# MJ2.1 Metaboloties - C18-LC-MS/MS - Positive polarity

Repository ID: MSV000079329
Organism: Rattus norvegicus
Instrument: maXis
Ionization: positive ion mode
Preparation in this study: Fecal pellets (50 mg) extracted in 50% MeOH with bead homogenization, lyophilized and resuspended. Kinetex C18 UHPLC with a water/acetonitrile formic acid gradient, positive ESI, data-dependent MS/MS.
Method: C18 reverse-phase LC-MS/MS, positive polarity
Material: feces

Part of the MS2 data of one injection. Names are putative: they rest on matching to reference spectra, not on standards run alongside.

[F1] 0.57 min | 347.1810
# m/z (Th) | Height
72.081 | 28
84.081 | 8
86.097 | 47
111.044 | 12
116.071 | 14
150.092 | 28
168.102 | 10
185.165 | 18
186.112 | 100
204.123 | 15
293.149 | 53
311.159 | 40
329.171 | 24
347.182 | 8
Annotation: Likely formula C15H26N2O7 ([M+H]+, ion C15H27N2O7+). Likely class: Carboxylic acids and derivatives.
Assigned peaks: 347.182 C15H27N2O7+ precursor; 329.171 C15H25N2O6+ (loss of H2O); 311.159 C15H23N2O5+ (loss of 2 H2O); 293.149 C15H21N2O4+ (loss of 3 H2O); 204.123 C9H18NO4+ (loss of C6H9NO3); 186.112 C9H16NO3+ (loss of C6H11NO4); 185.165 C10H21N2O+ (loss of C5H6O6); 168.102 C9H14NO2+ (loss of C6H13NO5); 150.092 C9H12NO+ (loss of C6H15NO6); 116.071 C5H10NO2+; 111.044 C6H7O2+; 86.097 C5H12N+; 84.081 C5H10N+; 72.081 C4H10N+

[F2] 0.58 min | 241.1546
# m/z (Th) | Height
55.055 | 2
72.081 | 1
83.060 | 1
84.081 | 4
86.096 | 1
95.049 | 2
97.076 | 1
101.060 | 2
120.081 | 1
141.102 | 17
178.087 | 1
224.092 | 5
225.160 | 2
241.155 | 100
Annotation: The ion is C12H21N2O3+.
Assigned peaks: 241.155 C12H21N2O3+ precursor; 178.087 C10H12NO2+ (loss of C2H9NO); 141.102 C7H13N2O+ (loss of C5H8O2); 120.081 C8H10N+ (loss of C4H11NO3); 101.060 C5H9O2+ (loss of C7H12N2O); 97.076 C5H9N2+ (loss of C7H12O3); 95.049 C6H7O+ (loss of C6H14N2O2); 86.096 C5H12N+ (loss of C7H9NO3); 84.081 C5H10N+ (loss of C7H11NO3); 83.060 C4H7N2+ (loss of C8H14O3); 72.081 C4H10N+ (loss of C8H11NO3); 55.055 C4H7+ (loss of C8H14N2O3)

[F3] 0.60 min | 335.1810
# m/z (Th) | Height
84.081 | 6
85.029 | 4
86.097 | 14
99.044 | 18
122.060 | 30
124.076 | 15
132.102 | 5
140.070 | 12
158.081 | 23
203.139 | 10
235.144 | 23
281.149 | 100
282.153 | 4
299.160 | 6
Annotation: Tentative composition C14H27N2O7+.
Assigned peaks: 299.160 C14H23N2O5+ (loss of 2 H2O); 281.149 C14H21N2O4+ (loss of 3 H2O); 235.144 C13H19N2O2+ (loss of CH8O5); 203.139 C9H19N2O3+ (loss of C5H8O4); 158.081 C7H12NO3+ (loss of C7H15NO4); 140.070 C7H10NO2+ (loss of C7H17NO5); 132.102 C6H14NO2+; 124.076 C7H10NO+; 122.060 C7H8NO+; 99.044 C5H7O2+; 86.097 C5H12N+; 85.029 C4H5O2+; 84.081 C5H10N+

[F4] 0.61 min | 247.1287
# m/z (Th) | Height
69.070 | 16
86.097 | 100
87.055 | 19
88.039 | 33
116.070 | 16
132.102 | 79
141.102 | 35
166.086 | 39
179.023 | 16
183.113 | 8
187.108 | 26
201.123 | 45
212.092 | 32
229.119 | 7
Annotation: aspartylleucine, C10H18N2O5, [M+H]+, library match (level 2). SMILES C(C(C)C)C(NC(=O)C(N)CC(=O)O)C(=O)O Isomers are not excluded. (Carboxylic acids and derivatives).
Assigned peaks: 212.092 C10H14NO4+ (loss of H2O + NH3); 201.123 C9H17N2O3+ (loss of CH2O2); 187.108 C8H15N2O3+ (loss of C2H4O2); 183.113 C9H15N2O2+ (loss of CH2O2 + H2O); 166.086 C9H12NO2+ (loss of CH7NO3); 141.102 C7H13N2O+ (loss of C3H6O4); 132.102 C6H14NO2+ (loss of C4H5NO3); 116.070 C5H10NO2+ (loss of C5H9NO3); 88.039 C3H6NO2+ (loss of C7H13NO3); 87.055 C3H7N2O+ (loss of C7H12O4); 86.097 C5H12N+ (loss of C5H7NO5); 69.070 C5H9+ (loss of C5H10N2O5)

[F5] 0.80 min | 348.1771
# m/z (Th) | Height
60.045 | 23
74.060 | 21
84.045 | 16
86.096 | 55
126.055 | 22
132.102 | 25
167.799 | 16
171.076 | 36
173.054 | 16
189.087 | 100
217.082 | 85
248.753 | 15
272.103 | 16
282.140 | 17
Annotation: Likely formula C14H25N3O7 ([M+H]+, ion C14H26N3O7+). Likely class: Polypeptides.
Assigned peaks: 217.082 C8H13N2O5+ (loss of C6H13NO2); 189.087 C7H13N2O4+ (loss of C7H13NO3); 171.076 C7H11N2O3+ (loss of C7H15NO4); 132.102 C6H14NO2+; 126.055 C6H8NO2+; 86.096 C5H12N+; 84.045 C4H6NO+; 74.060 C3H8NO+; 60.045 C2H6NO+

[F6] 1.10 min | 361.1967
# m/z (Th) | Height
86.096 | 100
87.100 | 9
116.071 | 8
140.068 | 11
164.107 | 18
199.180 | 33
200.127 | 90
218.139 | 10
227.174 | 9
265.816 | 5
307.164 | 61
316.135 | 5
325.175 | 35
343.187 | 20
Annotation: Likely formula C16H28N2O7 ([M+H]+, ion C16H29N2O7+). Likely class: Carboxylic acids and derivatives.
Assigned peaks: 343.187 C16H27N2O6+ (loss of H2O); 325.175 C16H25N2O5+ (loss of 2 H2O); 227.174 C12H23N2O2+ (loss of C4H6O5); 218.139 C10H20NO4+ (loss of C6H9NO3); 200.127 C10H18NO3+ (loss of C6H11NO4); 199.180 C11H23N2O+ (loss of C5H6O6); 164.107 C10H14NO+ (loss of C6H15NO6); 116.071 C5H10NO2+; 86.096 C5H12N+

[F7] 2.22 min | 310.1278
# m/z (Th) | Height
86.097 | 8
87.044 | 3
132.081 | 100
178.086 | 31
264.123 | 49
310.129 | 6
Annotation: Best formula C15H19NO6 as [M+H]+; not identified further.
Assigned peaks: 310.129 C15H20NO6+ precursor; 264.123 C14H18NO4+ (loss of CH2O2); 178.086 C10H12NO2+ (loss of C5H8O4); 132.081 C9H10N+ (loss of C6H10O6); 86.097 C5H12N+

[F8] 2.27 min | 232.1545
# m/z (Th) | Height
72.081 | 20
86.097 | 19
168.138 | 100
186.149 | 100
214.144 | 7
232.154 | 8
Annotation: The ion is C11H22NO4+. Likely class: Carboxylic acids and derivatives.
Assigned peaks: 232.154 C11H22NO4+ precursor; 214.144 C11H20NO3+ (loss of H2O); 186.149 C10H20NO2+ (loss of CH2O2); 168.138 C10H18NO+ (loss of CH2O2 + H2O); 86.097 C5H12N+ (loss of C6H10O4); 72.081 C4H10N+ (loss of C7H12O4)

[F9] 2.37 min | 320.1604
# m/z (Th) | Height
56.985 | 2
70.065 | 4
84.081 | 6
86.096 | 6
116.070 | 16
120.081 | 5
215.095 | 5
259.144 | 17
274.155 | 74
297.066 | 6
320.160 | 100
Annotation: Formula C16H21N3O4 ([M+H]+), rings plus double bonds: 8. No structure assigned.
Assigned peaks: 320.160 C16H22N3O4+ precursor; 274.155 C15H20N3O2+ (loss of CH2O2); 259.144 C15H19N2O2+ (loss of CH3NO2); 120.081 C8H10N+; 116.070 C5H10NO2+; 86.096 C5H12N+; 84.081 C5H10N+; 70.065 C4H8N+

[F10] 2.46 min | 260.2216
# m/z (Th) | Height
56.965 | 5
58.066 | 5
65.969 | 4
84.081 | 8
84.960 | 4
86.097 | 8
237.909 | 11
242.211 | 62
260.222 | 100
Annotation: The ion is C14H30NO3+.
Assigned peaks: 260.222 C14H30NO3+ precursor; 242.211 C14H28NO2+ (loss of H2O); 86.097 C5H12N+ (loss of C9H18O3); 84.081 C5H10N+ (loss of C9H20O3); 58.066 C3H8N+

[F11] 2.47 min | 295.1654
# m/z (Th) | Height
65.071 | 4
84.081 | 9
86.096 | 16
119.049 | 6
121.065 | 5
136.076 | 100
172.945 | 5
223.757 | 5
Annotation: H-Tyr-Leu-OH, CC(C)CC(NC(=O)C(N)Cc1ccc(O)cc1)C(=O)O or a close isomer (C15H22N2O4, [M+H]+). Likely class: Carboxylic acids and derivatives.
Chance of each structure for C15H22N2O4 [M+H]+: H-Tyr-Leu-OH, CC(C)CC(NC(=O)C(N)Cc1ccc(O)cc1)C(=O)O 0.39; H-Tyr-Ile-OH, CCC(C)C(NC(=O)C(N)Cc1ccc(O)cc1)C(=O)O 0.09; none of these 0.52
Assigned peaks: 136.076 C8H10NO+ (loss of C7H13NO3); 121.065 C8H9O+ (loss of C7H14N2O3); 119.049 C8H7O+ (loss of C7H16N2O3); 86.096 C5H12N+; 84.081 C5H10N+

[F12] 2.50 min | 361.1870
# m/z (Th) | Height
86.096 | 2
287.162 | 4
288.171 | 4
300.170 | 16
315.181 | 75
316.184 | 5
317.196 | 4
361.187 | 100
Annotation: Tentative composition C18H25N4O4+.
Assigned peaks: 361.187 C18H25N4O4+ precursor; 317.196 C17H25N4O2+ (loss of CO2); 315.181 C17H23N4O2+ (loss of CH2O2); 300.170 C17H22N3O2+ (loss of CH3NO2); 288.171 C16H22N3O2+ (loss of C2H3NO2)

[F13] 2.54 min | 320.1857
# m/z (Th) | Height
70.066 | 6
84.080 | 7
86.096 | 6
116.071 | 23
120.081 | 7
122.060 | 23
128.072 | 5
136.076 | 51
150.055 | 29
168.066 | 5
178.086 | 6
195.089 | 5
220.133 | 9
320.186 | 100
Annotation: The ion is C18H26NO4+.
Assigned peaks: 320.186 C18H26NO4+ precursor; 220.133 C13H18NO2+ (loss of C5H8O2); 178.086 C10H12NO2+ (loss of C8H14O2); 168.066 C8H10NO3+ (loss of C10H16O); 150.055 C8H8NO2+ (loss of C10H18O2); 136.076 C8H10NO+ (loss of C10H16O3); 122.060 C7H8NO+ (loss of C11H18O3); 120.081 C8H10N+; 116.071 C5H10NO2+; 86.096 C5H12N+; 84.080 C5H10N+; 70.066 C4H8N+

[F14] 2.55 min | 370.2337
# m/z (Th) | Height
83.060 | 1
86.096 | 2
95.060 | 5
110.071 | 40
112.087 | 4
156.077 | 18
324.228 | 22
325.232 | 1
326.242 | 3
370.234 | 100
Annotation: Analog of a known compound (CCCCCCCCCCCC(=O)NC(Cc1c[nH]cn1)C(=O)O); mass difference +31.9898, +O2. Likely C18H31N3O5, observed as [M+H]+. Likely change: two more oxygens. The scaffold is a hypothesis.
Assigned peaks: 370.234 C18H32N3O5+ precursor; 324.228 C17H30N3O3+ (loss of CH2O2); 156.077 C6H10N3O2+; 112.087 C5H10N3+; 110.071 C5H8N3+; 95.060 C5H7N2+; 83.060 C4H7N2+

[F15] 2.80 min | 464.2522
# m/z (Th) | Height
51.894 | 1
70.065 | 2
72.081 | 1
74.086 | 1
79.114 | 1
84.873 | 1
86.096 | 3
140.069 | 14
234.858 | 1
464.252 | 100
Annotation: Likely formula C25H35N3O4 ([M+Na]+, ion C25H35N3NaO4+). Likely class: Phenols. This ion alone may not settle the call.
Assigned peaks: 464.252 C25H35N3NaO4+ precursor; 140.069 C5H11NNaO2+; 86.096 C5H12N+; 72.081 C4H10N+; 70.065 C4H8N+

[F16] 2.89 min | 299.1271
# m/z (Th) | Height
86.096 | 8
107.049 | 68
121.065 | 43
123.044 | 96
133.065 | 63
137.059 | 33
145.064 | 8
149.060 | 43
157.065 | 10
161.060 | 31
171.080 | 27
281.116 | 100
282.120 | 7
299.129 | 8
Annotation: The ion is C18H19O4+.
Assigned peaks: 299.129 C18H19O4+ precursor; 281.116 C18H17O3+ (loss of H2O); 171.080 C12H11O+ (loss of C6H8O3); 161.060 C10H9O2+ (loss of C8H10O2); 157.065 C11H9O+ (loss of C7H10O3); 149.060 C9H9O2+ (loss of C9H10O2); 145.064 C10H9O+ (loss of C8H10O3); 137.059 C8H9O2+ (loss of C10H10O2); 133.065 C9H9O+ (loss of C9H10O3); 123.044 C7H7O2+ (loss of C11H12O2); 121.065 C8H9O+ (loss of C10H10O3); 107.049 C7H7O+ (loss of C11H12O3)

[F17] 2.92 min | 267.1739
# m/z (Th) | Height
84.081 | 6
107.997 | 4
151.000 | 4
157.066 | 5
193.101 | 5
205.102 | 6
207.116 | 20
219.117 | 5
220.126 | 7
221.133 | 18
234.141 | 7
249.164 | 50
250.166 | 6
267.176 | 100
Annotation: Precursor ion composition C19H23O+; no structure assigned.
Assigned peaks: 267.176 C19H23O+ precursor; 249.164 C19H21+ (loss of H2O); 234.141 C18H18+•; 221.133 C17H17+ (loss of C2H6O); 219.117 C17H15+ (loss of C2H8O); 207.116 C16H15+ (loss of C3H8O); 205.102 C16H13+ (loss of C3H10O); 193.101 C15H13+ (loss of C4H10O)

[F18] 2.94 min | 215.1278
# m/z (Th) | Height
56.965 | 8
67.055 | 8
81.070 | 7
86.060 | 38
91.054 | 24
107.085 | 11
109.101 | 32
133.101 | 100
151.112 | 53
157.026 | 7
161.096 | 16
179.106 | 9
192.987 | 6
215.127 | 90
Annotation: Likely formula C11H18O4 ([M+H]+, ion C11H19O4+).
Assigned peaks: 215.127 C11H19O4+ precursor; 179.106 C11H15O2+ (loss of 2 H2O); 161.096 C11H13O+ (loss of 3 H2O); 151.112 C10H15O+ (loss of CH2O2 + H2O); 133.101 C10H13+ (loss of CH6O4); 109.101 C8H13+ (loss of C3H6O4); 107.085 C8H11+ (loss of C3H8O4); 91.054 C7H7+ (loss of C4H12O4); 81.070 C6H9+ (loss of C5H10O4); 67.055 C5H7+ (loss of C6H12O4)

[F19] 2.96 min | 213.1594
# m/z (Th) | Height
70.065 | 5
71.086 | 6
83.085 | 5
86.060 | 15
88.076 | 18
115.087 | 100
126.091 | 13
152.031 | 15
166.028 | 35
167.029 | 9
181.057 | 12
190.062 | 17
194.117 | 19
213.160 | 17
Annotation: The ion is C11H21N2O2+.
Chance of each structure for C11H20N2O2 [M+H]+: CCCCCC(=O)NC1CCCNC1=O (in silico) 0.14; none of these 0.86
Assigned peaks: 213.160 C11H21N2O2+ precursor; 126.091 C7H12NO+ (loss of C4H9NO); 115.087 C5H11N2O+ (loss of C6H10O); 88.076 C4H10NO+ (loss of C7H11NO); 86.060 C4H8NO+ (loss of C7H13NO); 83.085 C6H11+ (loss of C5H10N2O2); 71.086 C5H11+ (loss of C6H10N2O2); 70.065 C4H8N+ (loss of C7H13NO2)

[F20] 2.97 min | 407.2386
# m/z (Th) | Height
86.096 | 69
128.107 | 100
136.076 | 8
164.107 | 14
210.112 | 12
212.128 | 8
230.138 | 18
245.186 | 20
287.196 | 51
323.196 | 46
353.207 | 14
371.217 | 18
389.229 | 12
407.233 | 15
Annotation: Likely formula C18H34N2O8 ([M+H]+, ion C18H35N2O8+).
Assigned peaks: 389.229 C18H33N2O7+ (loss of H2O); 371.217 C18H31N2O6+ (loss of 2 H2O); 353.207 C18H29N2O5+ (loss of 3 H2O); 323.196 C17H27N2O4+ (loss of CH8O4); 287.196 C14H27N2O4+ (loss of C4H8O4); 245.186 C12H25N2O3+ (loss of C6H10O5); 230.138 C11H20NO4+ (loss of C7H15NO4); 212.128 C11H18NO3+ (loss of C7H17NO5); 210.112 C11H16NO3+ (loss of C7H19NO5); 164.107 C10H14NO+; 136.076 C8H10NO+; 128.107 C7H14NO+; 86.096 C5H12N+
